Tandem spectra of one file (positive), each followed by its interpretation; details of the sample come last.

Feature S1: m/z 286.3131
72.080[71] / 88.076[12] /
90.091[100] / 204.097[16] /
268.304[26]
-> Ion C18H40NO+, likely [M+H]+ of C18H39NO; structure open. Estimated probability 0.91. tR 13.6 min.
Assigned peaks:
72.080 C4H10N+
88.076 C4H10NO+ (loss of C14H30)
90.091 C4H12NO+ (loss of C14H28)

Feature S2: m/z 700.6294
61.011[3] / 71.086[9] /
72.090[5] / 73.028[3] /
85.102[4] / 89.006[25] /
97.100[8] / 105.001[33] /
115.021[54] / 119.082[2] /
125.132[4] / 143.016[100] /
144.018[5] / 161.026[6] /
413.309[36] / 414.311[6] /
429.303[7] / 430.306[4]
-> No annotation. tR 12.7 min.

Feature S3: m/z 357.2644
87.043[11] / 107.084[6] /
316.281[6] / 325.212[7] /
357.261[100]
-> Ion C18H38NaO5+, likely [M+Na]+ of C18H38O5; structure open. Class: Organooxygen compounds. Another ion of the same compound would help confirm this. Estimated probability 0.90. tR 12.6 min.
Assigned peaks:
87.043 C4H7O2+
357.261 C18H38NaO5+ (precursor)

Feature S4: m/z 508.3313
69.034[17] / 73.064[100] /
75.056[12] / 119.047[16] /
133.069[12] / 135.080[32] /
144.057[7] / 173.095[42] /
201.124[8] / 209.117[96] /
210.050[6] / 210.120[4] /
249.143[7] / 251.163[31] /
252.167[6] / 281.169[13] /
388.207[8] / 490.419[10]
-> Ion C28H46NO7+, likely [M+NH4]+ of C28H42O7; structure open. Class: Benzene and substituted derivatives. Estimated probability 0.94. tR 11.7 min.
Assigned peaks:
69.034 C4H5O+
73.064 C4H9O+
135.080 C9H11O+
173.095 C12H13O+
209.117 C12H17O3+
251.163 C15H23O3+
Structure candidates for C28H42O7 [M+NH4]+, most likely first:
COCC(C)OCC(O)COc1ccc(C(C)(C)c2ccc(OCC(O)COC(C)C)cc2)cc1 (in silico) (0.16)
none of these (0.84)

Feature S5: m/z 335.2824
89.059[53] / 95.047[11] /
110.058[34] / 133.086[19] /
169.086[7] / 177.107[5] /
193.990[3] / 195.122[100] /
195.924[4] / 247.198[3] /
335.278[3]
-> Ion C18H39O5+, likely [M+H]+ of C18H38O5; structure open. Class: Organooxygen compounds. Estimated probability 0.94. tR 11.3 min.
Assigned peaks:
195.122 C8H19O5+ (loss of C10H20)
335.278 C18H39O5+ (precursor)
Structure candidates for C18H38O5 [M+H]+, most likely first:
2-[2-[2-(2-decoxyethoxy)ethoxy]ethoxy]ethanol, CCCCCCCCCCOCCOCCOCCOCCO (0.45)
2-[2-[2-(2-decan-2-yloxyethoxy)ethoxy]ethoxy]ethanol, CCCCCCCCC(C)OCCOCCOCCOCCO (0.04)
2-[2-[2-[2-(3-methylnonoxy)ethoxy]ethoxy]ethoxy]ethanol, CCCCCCC(C)CCOCCOCCOCCOCCO (0.03)
none of these (0.48)

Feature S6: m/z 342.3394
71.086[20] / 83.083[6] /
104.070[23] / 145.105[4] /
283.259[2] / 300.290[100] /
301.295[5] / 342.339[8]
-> Composition C21H44NO2+; not identified further. Estimated probability 0.99. tR 13.6 min.
Assigned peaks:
71.086 C5H11+
104.070 C4H10NO2+
300.290 C18H38NO2+ (loss of C3H6)
342.339 C21H44NO2+ (precursor)

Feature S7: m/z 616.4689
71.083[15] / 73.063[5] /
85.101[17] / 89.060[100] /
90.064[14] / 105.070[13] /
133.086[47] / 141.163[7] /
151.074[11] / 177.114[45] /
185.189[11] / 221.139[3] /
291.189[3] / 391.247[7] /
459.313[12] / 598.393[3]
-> Composition C30H66NO11+; not identified further. Class: Organooxygen compounds. Estimated probability 0.99. tR 11.5 min.
Assigned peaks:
85.101 C6H13+
89.060 C4H9O2+
105.070 C8H9+
133.086 C6H13O3+
141.163 C10H21+
151.074 C9H11O2+
177.114 C11H15NO+•
185.189 C12H25O+

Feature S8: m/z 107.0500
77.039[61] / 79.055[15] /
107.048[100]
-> Composition C7H7O+; not identified further. May be an in-source fragment. Estimated probability 1.00. tR 12.6 min.
Assigned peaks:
77.039 C6H5+ (loss of CH2O)
107.048 C7H7O+ (precursor)

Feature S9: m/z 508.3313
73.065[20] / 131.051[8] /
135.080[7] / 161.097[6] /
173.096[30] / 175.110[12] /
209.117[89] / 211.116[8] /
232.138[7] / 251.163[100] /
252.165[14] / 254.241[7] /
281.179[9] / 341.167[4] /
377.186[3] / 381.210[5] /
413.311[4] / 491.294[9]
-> Ion C28H46NO7+, likely [M+NH4]+ of C28H42O7; structure open. Class: Benzene and substituted derivatives. Estimated probability 0.96. tR 11.2 min.
Assigned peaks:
73.065 C4H9O+
135.080 C9H11O+
173.096 C12H13O+
209.117 C12H17O3+
251.163 C15H23O3+
Structure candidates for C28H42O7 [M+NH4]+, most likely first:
COCC(C)OCC(O)COc1ccc(C(C)(C)c2ccc(OCC(O)COC(C)C)cc2)cc1 (in silico) (0.16)
none of these (0.84)

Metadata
MS platform: 6560 Q-TOF LC/MS
Study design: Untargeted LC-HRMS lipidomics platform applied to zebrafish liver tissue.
Run type: pooled QC
Data set: Lipidomics of zebrafish liver tissues
Keywords: lipidomics
